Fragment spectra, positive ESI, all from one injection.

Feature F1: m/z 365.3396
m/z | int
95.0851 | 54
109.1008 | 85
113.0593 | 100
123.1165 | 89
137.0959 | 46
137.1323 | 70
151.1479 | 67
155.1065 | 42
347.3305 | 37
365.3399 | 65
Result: The ion is C24H45O2+. Observed at 35.5 min.
Annotated peaks: m/z 95.0851 C7H11+; m/z 109.1008 C8H13+; m/z 113.0593 C6H9O2+; m/z 123.1165 C9H15+; m/z 137.0959 C9H13O+; m/z 137.1323 C10H17+; m/z 151.1479 C11H19+; m/z 155.1065 C9H15O2+; m/z 347.3305 C24H43O+; m/z 365.3399 C24H45O2+ precursor

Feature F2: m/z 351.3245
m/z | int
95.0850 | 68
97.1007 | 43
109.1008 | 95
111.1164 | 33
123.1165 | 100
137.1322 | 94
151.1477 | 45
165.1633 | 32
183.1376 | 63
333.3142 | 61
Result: The ion is C23H43O2+. Observed at 35.5 min.
Annotated peaks: m/z 95.0850 C7H11+; m/z 97.1007 C7H13+; m/z 109.1008 C8H13+; m/z 111.1164 C8H15+; m/z 123.1165 C9H15+; m/z 137.1322 C10H17+; m/z 151.1477 C11H19+; m/z 165.1633 C12H21+; m/z 183.1376 C11H19O2+; m/z 333.3142 C23H41O+

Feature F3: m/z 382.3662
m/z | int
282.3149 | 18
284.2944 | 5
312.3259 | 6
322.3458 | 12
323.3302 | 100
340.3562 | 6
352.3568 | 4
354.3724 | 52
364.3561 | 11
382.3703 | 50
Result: Likely formula C24H47NO2 ([M+H]+, ion C24H48NO2+). Observed at 35.8 min.
Annotated peaks: m/z 282.3149 C19H40N+; m/z 284.2944 C18H38NO+; m/z 312.3259 C20H42NO+; m/z 322.3458 C22H44N+; m/z 323.3302 C22H43O+; m/z 340.3562 C22H46NO+; m/z 352.3568 C23H46NO+; m/z 354.3724 C23H48NO+; m/z 364.3561 C24H46NO+; m/z 382.3703 C24H48NO2+ precursor

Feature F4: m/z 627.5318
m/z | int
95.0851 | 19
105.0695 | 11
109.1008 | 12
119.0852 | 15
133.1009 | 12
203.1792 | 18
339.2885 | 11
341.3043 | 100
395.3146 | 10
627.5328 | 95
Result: Likely formula C41H72O5 ([M+H-H2O]+, ion C41H71O4+). Observed at 36.1 min.
Annotated peaks: m/z 95.0851 C7H11+; m/z 105.0695 C8H9+; m/z 109.1008 C8H13+; m/z 119.0852 C9H11+; m/z 133.1009 C10H13+; m/z 203.1792 C15H23+; m/z 339.2885 C21H39O3+; m/z 341.3043 C21H41O3+; m/z 395.3146 C24H43O4+; m/z 627.5328 C41H71O4+ precursor

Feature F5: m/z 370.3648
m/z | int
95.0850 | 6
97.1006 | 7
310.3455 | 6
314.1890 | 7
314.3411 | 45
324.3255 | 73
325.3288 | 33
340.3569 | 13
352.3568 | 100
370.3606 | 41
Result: Best formula C23H47NO2 as [M+H]+; not identified further. Observed at 36.2 min.
Annotated peaks: m/z 95.0850 C7H11+; m/z 97.1006 C7H13+; m/z 310.3455 C21H44N+; m/z 314.3411 C20H44NO+; m/z 324.3255 C21H42NO+; m/z 340.3569 C22H46NO+; m/z 352.3568 C23H46NO+

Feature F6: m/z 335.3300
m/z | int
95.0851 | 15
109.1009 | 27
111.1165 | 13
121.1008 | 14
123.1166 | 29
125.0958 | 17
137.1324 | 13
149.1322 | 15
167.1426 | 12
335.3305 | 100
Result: The ion is C23H43O+. Observed at 36.2 min.
Annotated peaks: m/z 95.0851 C7H11+; m/z 109.1009 C8H13+; m/z 111.1165 C8H15+; m/z 121.1008 C9H13+; m/z 123.1166 C9H15+; m/z 125.0958 C8H13O+; m/z 137.1324 C10H17+; m/z 149.1322 C11H17+; m/z 167.1426 C11H19O+; m/z 335.3305 C23H43O+ precursor

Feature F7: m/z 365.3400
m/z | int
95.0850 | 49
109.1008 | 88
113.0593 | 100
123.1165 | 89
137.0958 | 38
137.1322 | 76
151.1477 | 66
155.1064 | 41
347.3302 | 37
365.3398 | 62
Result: The ion is C24H45O2+. Observed at 36.7 min.
Annotated peaks: m/z 95.0850 C7H11+; m/z 109.1008 C8H13+; m/z 113.0593 C6H9O2+; m/z 123.1165 C9H15+; m/z 137.0958 C9H13O+; m/z 137.1322 C10H17+; m/z 151.1477 C11H19+; m/z 155.1064 C9H15O2+; m/z 347.3302 C24H43O+; m/z 365.3398 C24H45O2+ precursor

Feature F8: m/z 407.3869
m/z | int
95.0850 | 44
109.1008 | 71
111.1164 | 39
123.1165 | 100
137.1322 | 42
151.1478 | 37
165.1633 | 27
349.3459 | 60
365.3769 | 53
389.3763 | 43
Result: Likely formula C27H50O2 ([M+H]+, ion C27H51O2+). Observed at 36.7 min.
Annotated peaks: m/z 95.0850 C7H11+; m/z 109.1008 C8H13+; m/z 111.1164 C8H15+; m/z 123.1165 C9H15+; m/z 137.1322 C10H17+; m/z 151.1478 C11H19+; m/z 165.1633 C12H21+; m/z 349.3459 C24H45O+; m/z 365.3769 C25H49O+; m/z 389.3763 C27H49O+

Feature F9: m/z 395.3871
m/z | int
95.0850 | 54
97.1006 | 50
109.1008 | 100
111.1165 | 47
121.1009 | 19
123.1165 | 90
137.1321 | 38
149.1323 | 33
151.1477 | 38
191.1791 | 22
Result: Likely formula C26H50O2 ([M+H]+, ion C26H51O2+). Observed at 36.8 min.
Annotated peaks: m/z 95.0850 C7H11+; m/z 97.1006 C7H13+; m/z 109.1008 C8H13+; m/z 111.1165 C8H15+; m/z 121.1009 C9H13+; m/z 123.1165 C9H15+; m/z 137.1321 C10H17+; m/z 149.1323 C11H17+; m/z 151.1477 C11H19+; m/z 191.1791 C14H23+

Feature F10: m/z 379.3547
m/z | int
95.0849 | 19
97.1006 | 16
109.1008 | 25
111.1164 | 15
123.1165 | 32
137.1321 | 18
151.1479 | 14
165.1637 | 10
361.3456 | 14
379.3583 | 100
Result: Tentative composition C25H47O2+. Observed at 36.8 min.
Annotated peaks: m/z 95.0849 C7H11+; m/z 97.1006 C7H13+; m/z 109.1008 C8H13+; m/z 111.1164 C8H15+; m/z 123.1165 C9H15+; m/z 137.1321 C10H17+; m/z 151.1479 C11H19+; m/z 165.1637 C12H21+; m/z 361.3456 C25H45O+; m/z 379.3583 C25H47O2+ precursor

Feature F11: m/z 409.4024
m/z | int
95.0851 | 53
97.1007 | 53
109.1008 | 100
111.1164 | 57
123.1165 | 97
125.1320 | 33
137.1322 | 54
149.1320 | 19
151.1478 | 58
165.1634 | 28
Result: Likely formula C27H52O2 ([M+H]+, ion C27H53O2+). Observed at 37.1 min.
Annotated peaks: m/z 95.0851 C7H11+; m/z 97.1007 C7H13+; m/z 109.1008 C8H13+; m/z 111.1164 C8H15+; m/z 123.1165 C9H15+; m/z 125.1320 C9H17+; m/z 137.1322 C10H17+; m/z 149.1320 C11H17+; m/z 151.1478 C11H19+; m/z 165.1634 C12H21+

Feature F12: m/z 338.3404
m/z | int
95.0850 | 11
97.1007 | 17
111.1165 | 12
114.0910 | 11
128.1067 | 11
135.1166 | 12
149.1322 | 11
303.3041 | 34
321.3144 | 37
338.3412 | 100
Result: Lipid FA 22:1 amide (C22H43NO, [M+H]+), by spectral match. Observed at 37.2 min.
Annotated peaks: m/z 97.1007 C7H13+; m/z 111.1165 C8H15+; m/z 114.0910 C6H12NO+; m/z 128.1067 C7H14NO+; m/z 135.1166 C10H15+; m/z 149.1322 C11H17+; m/z 303.3041 C22H39+; m/z 321.3144 C22H41O+; m/z 338.3412 C22H44NO+ precursor

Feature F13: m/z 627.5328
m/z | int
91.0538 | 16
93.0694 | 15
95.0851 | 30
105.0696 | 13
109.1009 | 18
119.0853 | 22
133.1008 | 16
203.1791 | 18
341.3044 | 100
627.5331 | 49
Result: Likely formula C41H72O5 ([M+H-H2O]+, ion C41H71O4+). Likely class: Glycerolipids. Observed at 37.2 min.
Annotated peaks: m/z 91.0538 C7H7+; m/z 93.0694 C7H9+; m/z 95.0851 C7H11+; m/z 105.0696 C8H9+; m/z 109.1009 C8H13+; m/z 119.0853 C9H11+; m/z 133.1008 C10H13+; m/z 203.1791 C15H23+; m/z 341.3044 C21H41O3+; m/z 627.5331 C41H71O4+ precursor

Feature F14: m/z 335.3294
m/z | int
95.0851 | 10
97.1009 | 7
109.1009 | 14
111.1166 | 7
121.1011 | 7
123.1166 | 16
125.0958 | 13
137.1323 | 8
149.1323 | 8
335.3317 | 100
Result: The ion is C23H43O+. Observed at 37.2 min.
Annotated peaks: m/z 95.0851 C7H11+; m/z 97.1009 C7H13+; m/z 109.1009 C8H13+; m/z 111.1166 C8H15+; m/z 121.1011 C9H13+; m/z 123.1166 C9H15+; m/z 125.0958 C8H13O+; m/z 137.1323 C10H17+; m/z 149.1323 C11H17+; m/z 335.3317 C23H43O+ precursor

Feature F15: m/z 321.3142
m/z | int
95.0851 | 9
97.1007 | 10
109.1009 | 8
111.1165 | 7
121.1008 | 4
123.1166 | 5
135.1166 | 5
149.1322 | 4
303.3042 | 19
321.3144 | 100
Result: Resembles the [M+H-H2O]+ spectrum of Lactobacillic acid (CCCCCCC1CC1CCCCCCCCCC(=O)O, m/z 279.2682); the precursor differs by +C3H6. That gives C22H41O+. Observed at 37.3 min.
Annotated peaks: m/z 95.0851 C7H11+; m/z 97.1007 C7H13+; m/z 109.1009 C8H13+; m/z 111.1165 C8H15+; m/z 121.1008 C9H13+; m/z 123.1166 C9H15+; m/z 135.1166 C10H15+; m/z 149.1322 C11H17+; m/z 303.3042 C22H39+; m/z 321.3144 C22H41O+ precursor

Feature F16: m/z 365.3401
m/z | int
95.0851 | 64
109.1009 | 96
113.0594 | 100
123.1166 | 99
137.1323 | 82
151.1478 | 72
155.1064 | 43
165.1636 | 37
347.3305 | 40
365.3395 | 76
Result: The ion is C24H45O2+. Observed at 37.7 min.
Annotated peaks: m/z 95.0851 C7H11+; m/z 109.1009 C8H13+; m/z 113.0594 C6H9O2+; m/z 123.1166 C9H15+; m/z 137.1323 C10H17+; m/z 151.1478 C11H19+; m/z 155.1064 C9H15O2+; m/z 165.1636 C12H21+; m/z 347.3305 C24H43O+; m/z 365.3395 C24H45O2+ precursor

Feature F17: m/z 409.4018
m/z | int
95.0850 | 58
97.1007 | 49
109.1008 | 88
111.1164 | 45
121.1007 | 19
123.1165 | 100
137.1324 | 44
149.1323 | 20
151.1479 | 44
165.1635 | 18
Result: Likely formula C27H52O2 ([M+H]+, ion C27H53O2+). Observed at 38.2 min.
Annotated peaks: m/z 95.0850 C7H11+; m/z 97.1007 C7H13+; m/z 109.1008 C8H13+; m/z 111.1164 C8H15+; m/z 121.1007 C9H13+; m/z 123.1165 C9H15+; m/z 137.1324 C10H17+; m/z 149.1323 C11H17+; m/z 151.1479 C11H19+; m/z 165.1635 C12H21+

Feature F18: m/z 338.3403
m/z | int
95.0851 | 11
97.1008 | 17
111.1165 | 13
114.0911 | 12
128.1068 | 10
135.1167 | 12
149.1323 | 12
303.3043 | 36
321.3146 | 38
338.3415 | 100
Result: [M+H]+ of FA 22:1 amide, C22H43NO; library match, given at the level the spectrum supports. The chain is known only by its carbons and double bonds. Observed at 38.3 min.
Annotated peaks: m/z 97.1008 C7H13+; m/z 111.1165 C8H15+; m/z 114.0911 C6H12NO+; m/z 128.1068 C7H14NO+; m/z 135.1167 C10H15+; m/z 149.1323 C11H17+; m/z 303.3043 C22H39+; m/z 321.3146 C22H41O+; m/z 338.3415 C22H44NO+ precursor

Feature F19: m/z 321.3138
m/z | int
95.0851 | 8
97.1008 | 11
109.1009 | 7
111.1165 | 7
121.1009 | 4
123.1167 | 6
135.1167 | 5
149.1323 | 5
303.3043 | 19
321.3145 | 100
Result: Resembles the [M+H-H2O]+ spectrum of Lactobacillic acid (CCCCCCC1CC1CCCCCCCCCC(=O)O, m/z 279.2682); the precursor differs by +C3H6. Ion formula C22H41O+. Observed at 38.4 min.
Annotated peaks: m/z 95.0851 C7H11+; m/z 97.1008 C7H13+; m/z 109.1009 C8H13+; m/z 111.1165 C8H15+; m/z 121.1009 C9H13+; m/z 123.1167 C9H15+; m/z 135.1167 C10H15+; m/z 149.1323 C11H17+; m/z 303.3043 C22H39+; m/z 321.3145 C22H41O+ precursor

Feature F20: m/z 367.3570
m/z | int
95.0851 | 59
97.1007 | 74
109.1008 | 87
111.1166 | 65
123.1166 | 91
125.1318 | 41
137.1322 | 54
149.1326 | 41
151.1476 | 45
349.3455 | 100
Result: Likely formula C24H46O2 ([M+H]+, ion C24H47O2+). Observed at 38.6 min.
Annotated peaks: m/z 95.0851 C7H11+; m/z 97.1007 C7H13+; m/z 109.1008 C8H13+; m/z 111.1166 C8H15+; m/z 123.1166 C9H15+; m/z 125.1318 C9H17+; m/z 137.1322 C10H17+; m/z 149.1326 C11H17+; m/z 151.1476 C11H19+; m/z 349.3455 C24H45O+

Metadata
Organism: Homo sapiens
Mass spectrometer: LTQ Orbitrap Velos
Preparation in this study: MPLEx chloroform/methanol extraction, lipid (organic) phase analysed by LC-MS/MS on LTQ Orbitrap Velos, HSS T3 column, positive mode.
Treatment: mock infection
Extract: MPLEx chloroform phase (lipids)
Time: 0 h
Method: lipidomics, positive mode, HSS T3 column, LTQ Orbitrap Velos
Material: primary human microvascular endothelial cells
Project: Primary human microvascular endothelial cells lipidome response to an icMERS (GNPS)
Keywords: omics, lipidomics, MERS-CoV
